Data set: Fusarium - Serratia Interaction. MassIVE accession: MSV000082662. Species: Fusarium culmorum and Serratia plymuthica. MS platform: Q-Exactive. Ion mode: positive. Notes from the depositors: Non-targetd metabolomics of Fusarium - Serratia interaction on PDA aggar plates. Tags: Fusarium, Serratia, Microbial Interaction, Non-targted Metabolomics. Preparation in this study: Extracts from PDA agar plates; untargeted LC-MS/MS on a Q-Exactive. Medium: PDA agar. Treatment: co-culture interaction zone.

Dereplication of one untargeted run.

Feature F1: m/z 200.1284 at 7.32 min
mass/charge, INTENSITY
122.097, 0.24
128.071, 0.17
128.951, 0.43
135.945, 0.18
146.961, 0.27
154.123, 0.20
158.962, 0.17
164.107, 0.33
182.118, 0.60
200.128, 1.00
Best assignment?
Composition C10H18NO3+; not identified further.
Peak formulas, by exact mass: 200.128 C10H18NO3+ precursor; 182.118 C10H16NO2+ loss of H2O; 164.107 C10H14NO+ loss of 2 H2O; 154.123 C9H16NO+ loss of CH2O2; 128.071 C6H10NO2+ loss of C4H8O; 122.097 C8H12N+ loss of C2H6O3

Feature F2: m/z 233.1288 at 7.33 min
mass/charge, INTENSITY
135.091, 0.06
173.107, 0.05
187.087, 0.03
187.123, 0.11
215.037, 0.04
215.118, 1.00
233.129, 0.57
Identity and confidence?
Composition C13H17N2O2+; not identified further.
Peak formulas, by exact mass: 233.129 C13H17N2O2+ precursor; 215.118 C13H15N2O+ loss of H2O; 187.123 C12H15N2+ loss of CH2O2; 173.107 C11H13N2+ loss of C2H4O2; 135.091 C8H11N2+ loss of C5H6O2

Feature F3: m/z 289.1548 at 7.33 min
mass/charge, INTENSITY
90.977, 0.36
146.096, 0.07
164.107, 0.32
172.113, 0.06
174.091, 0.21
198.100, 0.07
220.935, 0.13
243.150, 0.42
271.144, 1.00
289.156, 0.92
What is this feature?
Likely formula C16H20N2O3 ([M+H]+, ion C16H21N2O3+). Likely class: Carboxylic acids and derivatives.
Peak formulas, by exact mass: 289.156 C16H21N2O3+ precursor; 271.144 C16H19N2O2+ loss of H2O; 243.150 C15H19N2O+ loss of CH2O2; 174.091 C11H12NO+ loss of C5H9NO2; 172.113 C12H14N+ loss of C4H7NO3; 164.107 C10H14NO+ loss of C6H7NO2; 146.096 C10H12N+ loss of C6H9NO3
Chance of each structure for C16H20N2O3 [M+H]+: 0.17 O=C1C(Cc2ccccc2)N(CCO)C(=O)C2CCCN12 (in silico); 0.83 none of these

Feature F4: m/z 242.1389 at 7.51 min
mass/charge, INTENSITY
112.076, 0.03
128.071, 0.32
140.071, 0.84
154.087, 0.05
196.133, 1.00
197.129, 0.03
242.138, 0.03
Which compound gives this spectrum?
Likely formula C12H19NO4 ([M+H]+, ion C12H20NO4+). Likely class: Carboxylic acids and derivatives.
Peak formulas, by exact mass: 242.138 C12H20NO4+ precursor; 196.133 C11H18NO2+ loss of CH2O2; 154.087 C8H12NO2+ loss of C4H8O2; 140.071 C7H10NO2+ loss of C5H10O2; 128.071 C6H10NO2+ loss of C6H10O2
Chance of each structure for C12H19NO4 [M+H]+: 0.05 2-(3-ethyl-4-hydroxy-5-oxo-2H-pyrrol-1-yl)hexanoic acid, CCCCC(C(=O)O)N1CC(CC)=C(O)C1=O; 0.05 4-methyl-2-(4-methyl-2,6-dioxopiperidin-1-yl)pentanoic acid, CC(C)CC(C(=O)O)N1C(=O)CC(C)CC1=O; 0.04 2-(2,7-dioxoazepan-1-yl)-3-methylpentanoic acid, CCC(C)C(C(=O)O)N1C(=O)CCCCC1=O; 0.04 CC(=O)C1CCC(=O)N1C(CC(C)C)C(=O)O (in silico); 0.82 none of these

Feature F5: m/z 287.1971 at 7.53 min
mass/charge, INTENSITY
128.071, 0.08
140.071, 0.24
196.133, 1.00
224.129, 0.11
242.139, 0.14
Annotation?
Composition C14H27N2O4+; not identified further.
Peak formulas, by exact mass: 242.139 C12H20NO4+ loss of C2H7N; 224.129 C12H18NO3+ loss of C2H9NO; 196.133 C11H18NO2+ loss of C3H9NO2; 140.071 C7H10NO2+ loss of C7H17NO2; 128.071 C6H10NO2+ loss of C8H17NO2

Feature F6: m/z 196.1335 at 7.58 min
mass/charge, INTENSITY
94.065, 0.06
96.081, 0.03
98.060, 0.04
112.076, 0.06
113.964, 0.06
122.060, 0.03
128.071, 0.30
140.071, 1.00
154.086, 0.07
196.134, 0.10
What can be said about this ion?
Composition C11H18NO2+; not identified further.
Peak formulas, by exact mass: 196.134 C11H18NO2+ precursor; 154.086 C8H12NO2+ loss of C3H6; 140.071 C7H10NO2+ loss of C4H8; 128.071 C6H10NO2+ loss of C5H8; 112.076 C6H10NO+ loss of C5H8O; 98.060 C5H8NO+ loss of C6H10O; 94.065 C6H8N+ loss of C5H10O2

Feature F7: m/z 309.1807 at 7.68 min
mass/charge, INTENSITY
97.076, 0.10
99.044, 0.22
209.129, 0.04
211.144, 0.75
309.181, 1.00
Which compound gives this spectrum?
Best ion formula, uncertain: C16H25N2O4+.
Peak formulas, by exact mass: 309.181 C16H25N2O4+ precursor; 211.144 C11H19N2O2+ loss of C5H6O2; 209.129 C11H17N2O2+ loss of C5H8O2; 99.044 C5H7O2+; 97.076 C5H9N2+

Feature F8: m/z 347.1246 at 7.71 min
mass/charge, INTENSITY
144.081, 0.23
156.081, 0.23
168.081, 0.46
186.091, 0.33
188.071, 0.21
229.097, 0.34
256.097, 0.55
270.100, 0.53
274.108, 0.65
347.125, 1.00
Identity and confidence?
Likely formula C17H18N2O6 ([M+H]+, ion C17H19N2O6+).
Peak formulas, by exact mass: 347.125 C17H19N2O6+ precursor; 274.108 C15H16NO4+ loss of C2H3NO2; 270.100 C15H14N2O3+•; 256.097 C15H14NO3+ loss of C2H5NO3; 229.097 C13H13N2O2+ loss of C4H6O4; 188.071 C11H10NO2+ loss of C6H9NO4; 186.091 C12H12NO+ loss of C5H7NO5; 168.081 C12H10N+ loss of C5H9NO6; 156.081 C11H10N+ loss of C6H9NO6; 144.081 C10H10N+
